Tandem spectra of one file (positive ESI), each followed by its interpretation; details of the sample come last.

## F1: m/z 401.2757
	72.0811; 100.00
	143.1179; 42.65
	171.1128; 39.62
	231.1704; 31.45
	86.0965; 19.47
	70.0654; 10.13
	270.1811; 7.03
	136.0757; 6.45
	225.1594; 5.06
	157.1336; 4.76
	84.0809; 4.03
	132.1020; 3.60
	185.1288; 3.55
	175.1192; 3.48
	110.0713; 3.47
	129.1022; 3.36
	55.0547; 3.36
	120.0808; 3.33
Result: Likely formula C19H36N4O5 ([M+H]+, ion C19H37N4O5+). (p = 0.98). Observed at 2.8 min.
Chance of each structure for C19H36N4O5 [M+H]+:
  CC(C)CC(NC(=O)C(NC(=O)C(C)NC(=O)C(N)C(C)C)C(C)C)C(=O)O (in silico), p=14%
  CCC(C)C(NC(=O)C(NC(=O)C(C)NC(=O)C(N)C(C)C)C(C)C)C(=O)O, p=11%
  something else, p=75%

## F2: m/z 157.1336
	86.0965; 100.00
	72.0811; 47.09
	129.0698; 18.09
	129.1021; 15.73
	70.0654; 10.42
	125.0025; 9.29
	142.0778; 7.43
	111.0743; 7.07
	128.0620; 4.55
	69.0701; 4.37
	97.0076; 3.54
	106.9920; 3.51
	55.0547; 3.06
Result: Assigned ions: 86.0965 C5H12N+, 72.0811 C4H10N+. The ion is C8H17N2O+. (p = 0.99). Observed at 2.8 min.

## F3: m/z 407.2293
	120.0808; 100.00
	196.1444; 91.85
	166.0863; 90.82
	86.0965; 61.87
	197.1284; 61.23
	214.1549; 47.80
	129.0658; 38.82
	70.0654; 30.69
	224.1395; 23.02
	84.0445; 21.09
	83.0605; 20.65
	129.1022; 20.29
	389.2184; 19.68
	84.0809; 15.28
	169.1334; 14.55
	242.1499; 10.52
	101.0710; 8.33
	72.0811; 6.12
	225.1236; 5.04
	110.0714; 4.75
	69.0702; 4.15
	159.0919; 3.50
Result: Peaks explained: 196.1444 C10H18N3O+, 120.0808 C8H10N+. Likely formula C20H30N4O5 ([M+H]+, ion C20H31N4O5+). Class: Polypeptides. (p = 0.99). Observed at 2.8 min.
Chance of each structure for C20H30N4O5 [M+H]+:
  Gln-Leu-Phe, CC(C)CC(NC(=O)C(N)CCC(N)=O)C(=O)NC(Cc1ccccc1)C(=O)O, p=43%
  Gln-Ile-Phe, CCC(C)C(NC(=O)C(N)CCC(N)=O)C(=O)NC(Cc1ccccc1)C(=O)O, p=12%
  something else, p=45%

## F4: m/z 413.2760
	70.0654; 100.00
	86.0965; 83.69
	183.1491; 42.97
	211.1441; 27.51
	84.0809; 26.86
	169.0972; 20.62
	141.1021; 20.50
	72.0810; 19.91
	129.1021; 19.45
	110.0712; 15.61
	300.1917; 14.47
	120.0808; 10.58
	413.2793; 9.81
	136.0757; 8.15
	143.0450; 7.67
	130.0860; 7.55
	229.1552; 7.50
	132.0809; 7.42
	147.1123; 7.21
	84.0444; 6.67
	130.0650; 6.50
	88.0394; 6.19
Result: Likely formula C20H36N4O5 ([M+H]+, ion C20H37N4O5+). Class: Polypeptides. (p = 0.93). Observed at 2.8 min.

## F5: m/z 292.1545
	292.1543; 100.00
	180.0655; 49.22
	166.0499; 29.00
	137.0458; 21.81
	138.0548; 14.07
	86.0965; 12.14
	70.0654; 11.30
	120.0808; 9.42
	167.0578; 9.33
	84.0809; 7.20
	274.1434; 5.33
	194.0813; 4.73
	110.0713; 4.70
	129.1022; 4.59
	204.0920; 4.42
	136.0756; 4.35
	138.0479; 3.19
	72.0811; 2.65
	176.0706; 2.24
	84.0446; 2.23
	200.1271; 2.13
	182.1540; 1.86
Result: The ion is C16H22NO4+. (p = 0.96). Observed at 2.8 min.

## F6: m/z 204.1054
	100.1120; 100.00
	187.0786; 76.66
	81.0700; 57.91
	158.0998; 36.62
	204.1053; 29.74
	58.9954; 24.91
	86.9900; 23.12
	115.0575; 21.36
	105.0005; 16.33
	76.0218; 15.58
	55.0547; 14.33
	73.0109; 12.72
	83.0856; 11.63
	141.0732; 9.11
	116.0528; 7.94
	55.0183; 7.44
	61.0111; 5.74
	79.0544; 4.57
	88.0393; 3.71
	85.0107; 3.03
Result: The ion is C9H18NO2S+. Class: Carboxylic acids and derivatives. (p = 1.00). Observed at 2.8 min.

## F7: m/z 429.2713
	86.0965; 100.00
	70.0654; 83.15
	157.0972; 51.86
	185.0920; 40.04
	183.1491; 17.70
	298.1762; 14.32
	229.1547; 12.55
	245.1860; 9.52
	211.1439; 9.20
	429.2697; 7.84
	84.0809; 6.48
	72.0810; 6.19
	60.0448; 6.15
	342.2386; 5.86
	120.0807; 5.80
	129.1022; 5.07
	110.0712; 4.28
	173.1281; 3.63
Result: Likely formula C20H36N4O6 ([M+H]+, ion C20H37N4O6+). (p = 0.98). Observed at 2.9 min.

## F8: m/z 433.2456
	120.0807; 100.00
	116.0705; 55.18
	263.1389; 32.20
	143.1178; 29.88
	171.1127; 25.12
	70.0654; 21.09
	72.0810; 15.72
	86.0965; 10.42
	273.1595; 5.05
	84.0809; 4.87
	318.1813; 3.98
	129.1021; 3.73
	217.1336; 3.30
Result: Peaks explained: 263.1389 C14H19N2O3+, 120.0807 C8H10N+, 116.0705 C5H10NO2+. Likely formula C22H32N4O5 ([M+H]+, ion C22H33N4O5+). Class: Polypeptides. (p = 0.99). Observed at 2.9 min.
Chance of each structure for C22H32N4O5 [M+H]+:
  CC(N)C(=O)NC(C(=O)NC(Cc1ccccc1)C(=O)N1CCCC1C(=O)O)C(C)C (in silico), p=14%
  something else, p=86%

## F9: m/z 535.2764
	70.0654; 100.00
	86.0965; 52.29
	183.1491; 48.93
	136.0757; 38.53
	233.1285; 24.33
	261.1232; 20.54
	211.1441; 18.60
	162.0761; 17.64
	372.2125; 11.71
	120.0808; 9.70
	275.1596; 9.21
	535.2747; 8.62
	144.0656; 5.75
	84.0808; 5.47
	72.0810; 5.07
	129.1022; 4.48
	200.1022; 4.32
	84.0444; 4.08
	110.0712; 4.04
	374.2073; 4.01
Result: Main product ions: 261.1232 C14H17N2O3+, 233.1285 C13H17N2O2+, 183.1491 C10H19N2O+, 136.0757 C8H10NO+, 86.0965 C5H12N+, 70.0654 C4H8N+. Likely formula C26H38N4O8 ([M+H]+, ion C26H39N4O8+). Class: Polypeptides. (p = 0.98). Observed at 2.9 min.

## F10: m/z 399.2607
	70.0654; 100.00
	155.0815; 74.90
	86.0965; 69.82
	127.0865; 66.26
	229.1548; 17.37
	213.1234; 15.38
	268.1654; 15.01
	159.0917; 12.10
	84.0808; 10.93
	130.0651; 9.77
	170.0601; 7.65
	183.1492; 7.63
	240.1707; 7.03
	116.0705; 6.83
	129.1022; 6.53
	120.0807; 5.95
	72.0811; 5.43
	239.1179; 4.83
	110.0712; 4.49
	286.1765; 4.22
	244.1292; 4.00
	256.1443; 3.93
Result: Fragment formulas: 155.0815 C7H11N2O2+, 127.0865 C6H11N2O+, 86.0965 C5H12N+, 70.0654 C4H8N+. Likely formula C19H34N4O5 ([M+H]+, ion C19H35N4O5+). Class: Polypeptides. (p = 0.97). Observed at 2.9 min.

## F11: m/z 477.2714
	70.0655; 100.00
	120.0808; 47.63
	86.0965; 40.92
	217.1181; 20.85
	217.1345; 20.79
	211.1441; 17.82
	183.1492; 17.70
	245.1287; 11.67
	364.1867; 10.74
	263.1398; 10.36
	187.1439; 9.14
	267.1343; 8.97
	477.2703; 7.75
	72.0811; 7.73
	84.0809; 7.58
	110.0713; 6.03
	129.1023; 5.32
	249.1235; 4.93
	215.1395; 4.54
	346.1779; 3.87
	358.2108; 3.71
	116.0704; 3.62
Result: Peaks explained: 217.1345 C13H17N2O+, 217.1181 C9H17N2O4+, 211.1441 C11H19N2O2+, 120.0808 C8H10N+, 86.0965 C5H12N+, 70.0655 C4H8N+. Likely formula C24H36N4O6 ([M+H]+, ion C24H37N4O6+). Class: Polypeptides. (p = 0.95). Observed at 3.0 min.

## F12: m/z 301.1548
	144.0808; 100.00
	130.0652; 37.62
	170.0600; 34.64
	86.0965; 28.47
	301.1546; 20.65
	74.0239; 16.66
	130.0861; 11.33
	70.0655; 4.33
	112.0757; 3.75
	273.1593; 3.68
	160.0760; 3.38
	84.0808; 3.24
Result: The ion is C17H21N2O3+. (p = 0.99). Observed at 3.0 min.

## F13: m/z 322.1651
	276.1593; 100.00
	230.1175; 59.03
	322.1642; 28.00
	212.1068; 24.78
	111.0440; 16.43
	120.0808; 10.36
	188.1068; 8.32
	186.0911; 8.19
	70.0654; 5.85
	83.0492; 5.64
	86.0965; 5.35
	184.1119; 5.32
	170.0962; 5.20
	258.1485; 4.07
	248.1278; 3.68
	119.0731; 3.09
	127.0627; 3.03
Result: Likely formula C17H23NO5 ([M+H]+, ion C17H24NO5+). Class: Carboxylic acids and derivatives. (p = 0.95). Observed at 3.0 min.

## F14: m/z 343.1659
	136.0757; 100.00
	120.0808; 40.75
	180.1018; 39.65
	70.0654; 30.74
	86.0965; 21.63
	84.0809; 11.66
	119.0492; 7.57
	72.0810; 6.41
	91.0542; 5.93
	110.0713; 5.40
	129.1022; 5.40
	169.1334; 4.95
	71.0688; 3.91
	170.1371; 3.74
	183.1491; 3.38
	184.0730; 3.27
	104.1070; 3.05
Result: Likely formula C19H22N2O4 ([M+H]+, ion C19H23N2O4+). Class: Carboxylic acids and derivatives. (p = 0.96). Observed at 3.1 min.
Chance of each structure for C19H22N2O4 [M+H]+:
  COC(=O)C(Cc1ccccc1)NC(=O)C(N)Cc1ccc(O)cc1 (in silico), p=16%
  something else, p=84%

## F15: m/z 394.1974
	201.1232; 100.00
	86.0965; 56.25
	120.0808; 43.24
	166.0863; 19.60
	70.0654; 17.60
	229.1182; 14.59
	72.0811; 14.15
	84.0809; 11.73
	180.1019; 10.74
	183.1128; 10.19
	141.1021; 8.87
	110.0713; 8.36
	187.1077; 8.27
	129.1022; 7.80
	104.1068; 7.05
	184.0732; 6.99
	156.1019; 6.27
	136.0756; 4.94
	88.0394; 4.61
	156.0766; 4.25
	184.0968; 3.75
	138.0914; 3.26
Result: Likely formula C19H27N3O6 ([M+H]+, ion C19H28N3O6+). Class: Polypeptides. (p = 0.96). Observed at 3.1 min.
Chance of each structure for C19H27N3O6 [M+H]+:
  Asp-Ile-Phe, CCC(C)C(NC(=O)C(N)CC(=O)O)C(=O)NC(Cc1ccccc1)C(=O)O, p=52%
  Asp-Leu-Phe, CC(C)CC(NC(=O)C(N)CC(=O)O)C(=O)NC(Cc1ccccc1)C(=O)O, p=7%
  something else, p=41%

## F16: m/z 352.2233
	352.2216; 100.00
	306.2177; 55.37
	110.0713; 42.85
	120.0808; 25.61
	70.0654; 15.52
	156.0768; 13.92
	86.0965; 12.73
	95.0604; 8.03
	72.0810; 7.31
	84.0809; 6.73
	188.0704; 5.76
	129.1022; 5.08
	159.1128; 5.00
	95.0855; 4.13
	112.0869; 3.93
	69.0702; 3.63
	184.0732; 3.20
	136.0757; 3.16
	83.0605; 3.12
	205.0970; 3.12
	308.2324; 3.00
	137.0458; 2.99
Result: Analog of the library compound (CCCCCCCCC(=O)NC(Cc1c[nH]cn1)C(=O)O); mass difference +56.0262, +C3H4O. Ion C18H30N3O4+, neutral C18H29N3O4. The link is tentative. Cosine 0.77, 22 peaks. Observed at 3.1 min.

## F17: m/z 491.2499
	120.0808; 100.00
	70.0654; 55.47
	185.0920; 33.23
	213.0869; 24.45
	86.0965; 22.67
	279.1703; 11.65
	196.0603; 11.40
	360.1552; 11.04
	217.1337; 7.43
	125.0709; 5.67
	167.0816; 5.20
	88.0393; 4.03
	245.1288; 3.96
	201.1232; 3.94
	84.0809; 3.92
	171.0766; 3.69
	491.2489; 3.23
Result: Fragments: 185.0920 C8H13N2O3+, 120.0808 C8H10N+, 70.0654 C4H8N+. Likely formula C24H34N4O7 ([M+H]+, ion C24H35N4O7+). (p = 0.96). Observed at 3.2 min.

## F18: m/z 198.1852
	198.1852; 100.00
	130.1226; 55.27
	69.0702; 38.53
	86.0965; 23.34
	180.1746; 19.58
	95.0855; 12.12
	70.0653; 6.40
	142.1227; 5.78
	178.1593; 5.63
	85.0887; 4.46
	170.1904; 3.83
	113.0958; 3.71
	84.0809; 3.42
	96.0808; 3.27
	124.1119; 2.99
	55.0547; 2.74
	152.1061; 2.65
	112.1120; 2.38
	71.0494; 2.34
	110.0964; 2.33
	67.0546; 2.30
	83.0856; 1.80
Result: Fragments: 130.1226 C7H16NO+, 69.0702 C5H9+. The ion is C12H24NO+. May be an in-source fragment. (p = 1.00). Observed at 3.2 min.

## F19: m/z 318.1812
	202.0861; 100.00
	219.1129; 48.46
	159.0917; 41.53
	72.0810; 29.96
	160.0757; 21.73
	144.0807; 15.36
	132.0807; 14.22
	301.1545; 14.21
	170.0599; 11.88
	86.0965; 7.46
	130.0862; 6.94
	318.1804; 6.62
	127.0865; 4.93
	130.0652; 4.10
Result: Peaks explained: 219.1129 C12H15N2O2+, 202.0861 C12H12NO2+. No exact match. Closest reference: Val-trp, CC(C)C(N)C(=O)NC(Cc1c[nH]c2ccccc12)C(=O)O ([M+H]+ 304.1656), shifted by +14.0157 (+CH2). That gives C17H23N3O3 ([M+H]+). Most simply one more CH2 (methylated form or homolog), position undetermined. The scaffold is a hypothesis. Observed at 3.2 min.

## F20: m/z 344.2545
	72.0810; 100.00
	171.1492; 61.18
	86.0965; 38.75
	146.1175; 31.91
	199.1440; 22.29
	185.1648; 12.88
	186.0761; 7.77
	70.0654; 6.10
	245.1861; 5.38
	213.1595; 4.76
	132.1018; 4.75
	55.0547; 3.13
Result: Likely formula C17H33N3O4 ([M+H]+, ion C17H34N3O4+). Class: Polypeptides. (p = 1.00). Observed at 3.2 min.
Chance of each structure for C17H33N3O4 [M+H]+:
  CCC(C)C(NC(=O)C(NC(=O)C(N)C(C)C)C(C)C)C(=O)OC (in silico), p=10%
  something else, p=90%

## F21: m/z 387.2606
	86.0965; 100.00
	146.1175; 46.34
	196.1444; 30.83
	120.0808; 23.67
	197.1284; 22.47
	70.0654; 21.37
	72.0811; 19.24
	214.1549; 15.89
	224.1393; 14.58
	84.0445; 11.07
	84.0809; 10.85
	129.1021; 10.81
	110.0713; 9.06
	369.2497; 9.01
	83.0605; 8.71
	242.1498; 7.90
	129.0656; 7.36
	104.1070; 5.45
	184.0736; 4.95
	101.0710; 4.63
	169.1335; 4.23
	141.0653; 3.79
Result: Likely formula C18H34N4O5 ([M+H]+, ion C18H35N4O5+). (p = 0.96). Observed at 3.2 min.

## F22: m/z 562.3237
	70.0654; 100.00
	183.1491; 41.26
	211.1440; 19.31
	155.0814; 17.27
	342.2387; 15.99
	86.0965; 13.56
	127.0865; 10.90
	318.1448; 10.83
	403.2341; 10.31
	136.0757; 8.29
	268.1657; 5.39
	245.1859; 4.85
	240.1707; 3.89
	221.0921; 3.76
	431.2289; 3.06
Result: Fragments: 211.1440 C11H19N2O2+, 183.1491 C10H19N2O+, 155.0814 C7H11N2O2+, 70.0654 C4H8N+. Likely formula C28H43N5O7 ([M+H]+, ion C28H44N5O7+). Class: Polypeptides. (p = 0.99). Observed at 3.3 min.

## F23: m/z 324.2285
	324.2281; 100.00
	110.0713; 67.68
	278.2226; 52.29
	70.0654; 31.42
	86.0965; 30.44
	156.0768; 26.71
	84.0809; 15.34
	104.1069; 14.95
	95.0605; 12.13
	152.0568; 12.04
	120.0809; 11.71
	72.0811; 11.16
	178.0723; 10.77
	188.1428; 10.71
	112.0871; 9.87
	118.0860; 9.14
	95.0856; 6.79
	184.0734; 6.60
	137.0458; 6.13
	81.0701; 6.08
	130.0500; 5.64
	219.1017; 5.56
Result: Likely formula C17H29N3O3 ([M+H]+, ion C17H30N3O3+). Class: Carboxylic acids and derivatives. (p = 0.80). Observed at 3.3 min.

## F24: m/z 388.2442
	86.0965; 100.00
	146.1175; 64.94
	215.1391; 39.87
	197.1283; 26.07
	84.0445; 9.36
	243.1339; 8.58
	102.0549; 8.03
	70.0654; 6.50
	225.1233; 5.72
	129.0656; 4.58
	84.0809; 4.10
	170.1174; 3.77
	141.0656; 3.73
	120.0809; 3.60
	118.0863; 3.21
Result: Main product ions: 146.1175 C7H16NO2+, 86.0965 C5H12N+. Likely formula C18H33N3O6 ([M+H]+, ion C18H34N3O6+). Class: Polypeptides. (p = 1.00). Observed at 3.3 min.

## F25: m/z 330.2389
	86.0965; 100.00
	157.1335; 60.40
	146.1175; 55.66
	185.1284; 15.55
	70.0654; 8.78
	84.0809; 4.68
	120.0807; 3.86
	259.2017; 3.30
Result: Likely formula C16H31N3O4 ([M+H]+, ion C16H32N3O4+). Class: Polypeptides. (p = 0.97). Observed at 3.3 min.

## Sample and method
Source given for the study: environmental samples
Acquired on: Q Exactive
Study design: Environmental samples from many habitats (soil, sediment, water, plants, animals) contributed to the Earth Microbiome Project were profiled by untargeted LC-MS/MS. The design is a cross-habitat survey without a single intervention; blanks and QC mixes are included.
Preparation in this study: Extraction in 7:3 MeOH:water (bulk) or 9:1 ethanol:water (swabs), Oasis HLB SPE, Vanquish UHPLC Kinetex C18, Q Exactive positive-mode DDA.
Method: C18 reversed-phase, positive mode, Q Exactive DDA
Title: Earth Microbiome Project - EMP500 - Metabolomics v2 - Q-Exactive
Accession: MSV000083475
